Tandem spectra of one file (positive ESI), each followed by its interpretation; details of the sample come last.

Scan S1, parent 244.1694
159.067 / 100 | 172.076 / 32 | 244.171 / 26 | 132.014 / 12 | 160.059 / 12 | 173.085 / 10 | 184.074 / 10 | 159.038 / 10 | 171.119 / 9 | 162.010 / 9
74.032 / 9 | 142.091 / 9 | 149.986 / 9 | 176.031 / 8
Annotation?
Likely formula C16H21NO ([M+H]+, ion C16H22NO+). Likely class: Quinolines and derivatives. tR 4.5 min.
Peak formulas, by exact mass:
- 159.067 = C10H9NO+•
- 172.076 = C11H10NO+ (loss of C5H12)
- 244.171 = precursor
Possible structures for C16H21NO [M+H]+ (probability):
- HHQ, CCCCCCCc1cc(=O)c2ccccc2[nH]1: 0.18
- 2-(5-methylhexyl)-1H-quinolin-4-one, CC(C)CCCCc1cc(=O)c2ccccc2[nH]1: 0.08
- none of these: 0.74

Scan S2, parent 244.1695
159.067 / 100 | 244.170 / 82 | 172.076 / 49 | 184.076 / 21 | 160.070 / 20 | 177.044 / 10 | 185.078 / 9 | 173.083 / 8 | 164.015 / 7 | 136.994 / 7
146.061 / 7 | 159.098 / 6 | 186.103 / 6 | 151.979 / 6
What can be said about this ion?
Likely formula C16H21NO ([M+H]+, ion C16H22NO+). Likely class: Quinolines and derivatives. tR 4.9 min.
Peak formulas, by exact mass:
- 159.067 = C10H9NO+•
- 172.076 = C11H10NO+ (loss of C5H12)

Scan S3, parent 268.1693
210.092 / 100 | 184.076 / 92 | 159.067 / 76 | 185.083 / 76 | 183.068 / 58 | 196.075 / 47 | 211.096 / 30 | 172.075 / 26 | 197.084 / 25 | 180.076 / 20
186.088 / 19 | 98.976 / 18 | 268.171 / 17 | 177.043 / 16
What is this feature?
Level 4: C18H21NO | [M+H]+. tR 5.7 min.
Peak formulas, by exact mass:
- 159.067 = C10H9NO+•
- 172.075 = C11H10NO+ (loss of C7H12)
- 183.068 = C12H9NO+•
- 184.076 = C12H10NO+ (loss of C6H12)
- 185.083 = C12H11NO+•
- 196.075 = C13H10NO+ (loss of C5H12)
- 197.084 = C13H11NO+•
- 210.092 = C14H12NO+ (loss of C4H10)
- 268.171 = precursor

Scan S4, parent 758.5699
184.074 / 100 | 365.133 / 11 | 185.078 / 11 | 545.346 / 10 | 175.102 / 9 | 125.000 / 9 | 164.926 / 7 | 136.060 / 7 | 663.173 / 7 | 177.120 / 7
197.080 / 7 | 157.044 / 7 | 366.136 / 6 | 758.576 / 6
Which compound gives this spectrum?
phosphatidylcholine; PC 34:2; C42H80NO8P; [M+H]+. tR 6.5 min.
Peak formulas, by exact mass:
- 125.000 = C2H6O4P+
- 136.060 = C4H10NO4+
- 184.074 = C5H15NO4P+
- 197.080 = C10H13O4+
- 758.576 = precursor

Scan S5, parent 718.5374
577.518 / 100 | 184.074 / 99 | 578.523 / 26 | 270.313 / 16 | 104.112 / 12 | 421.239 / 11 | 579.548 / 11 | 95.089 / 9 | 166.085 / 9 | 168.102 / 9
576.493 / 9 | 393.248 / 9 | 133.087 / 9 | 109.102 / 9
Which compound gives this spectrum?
Composition C39H77NO8P+; not identified further. Likely class: Glycerophospholipids. tR 6.9 min.
Peak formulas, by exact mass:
- 109.102 = C8H13+
- 166.085 = C9H12NO2+
- 168.102 = C9H14NO2+
- 577.518 = C37H69O4+

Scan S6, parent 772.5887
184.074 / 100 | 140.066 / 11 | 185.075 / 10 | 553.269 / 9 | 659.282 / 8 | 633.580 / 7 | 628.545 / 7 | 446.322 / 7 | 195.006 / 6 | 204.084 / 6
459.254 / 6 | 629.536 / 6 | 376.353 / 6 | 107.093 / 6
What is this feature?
The ion is best explained as C43H83NO8P+. tR 8.0 min.
Peak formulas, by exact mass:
- 184.074 = C5H15NO4P+
- 628.545 = C37H75NO4P+
- 633.580 = C41H77O4+

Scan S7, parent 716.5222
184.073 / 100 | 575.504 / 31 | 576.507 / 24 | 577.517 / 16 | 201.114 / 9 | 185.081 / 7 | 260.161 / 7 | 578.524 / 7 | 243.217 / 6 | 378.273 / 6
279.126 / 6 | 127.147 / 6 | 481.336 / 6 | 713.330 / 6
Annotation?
Composition C39H75NO8P+; not identified further. tR 9.6 min.
Peak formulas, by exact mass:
- 127.147 = C9H19+
- 184.073 = C5H15NO4P+
- 185.081 = C9H13O4+
- 575.504 = C37H67O4+
- 576.507 = C37H68O4+•
- 577.517 = C37H69O4+

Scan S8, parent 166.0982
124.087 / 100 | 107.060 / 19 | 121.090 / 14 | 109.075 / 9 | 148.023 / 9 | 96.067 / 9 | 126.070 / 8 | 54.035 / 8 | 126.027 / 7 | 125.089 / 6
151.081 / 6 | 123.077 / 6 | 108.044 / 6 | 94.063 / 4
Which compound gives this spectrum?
Likely formula C8H11N3O ([M+H]+, ion C8H12N3O+). tR 10.1 min.
Peak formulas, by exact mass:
- 54.035 = C3H4N+
- 107.060 = C6H7N2+ (loss of C2H5NO)
- 108.044 = C6H6NO+ (loss of C2H6N2)
- 109.075 = C6H9N2+ (loss of C2H3NO)
- 124.087 = C6H10N3+ (loss of C2H2O)
Possible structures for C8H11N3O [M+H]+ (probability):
- N-(4,6-dimethylpyrimidin-2-yl)acetamide, CC(=O)Nc1nc(C)cc(C)n1: 0.18
- none of these: 0.82

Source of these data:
Species named by the depositors: Pseudomonas aeruginosa group
MS platform: maXis
Study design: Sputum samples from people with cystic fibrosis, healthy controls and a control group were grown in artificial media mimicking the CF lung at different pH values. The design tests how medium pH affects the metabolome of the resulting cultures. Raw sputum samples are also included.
Material: sputum culture in artificial CF medium
Health: cystic fibrosis
Setting: pH 7.5
Title: WinCF pH Experiments
Tags: cystic fibrosis
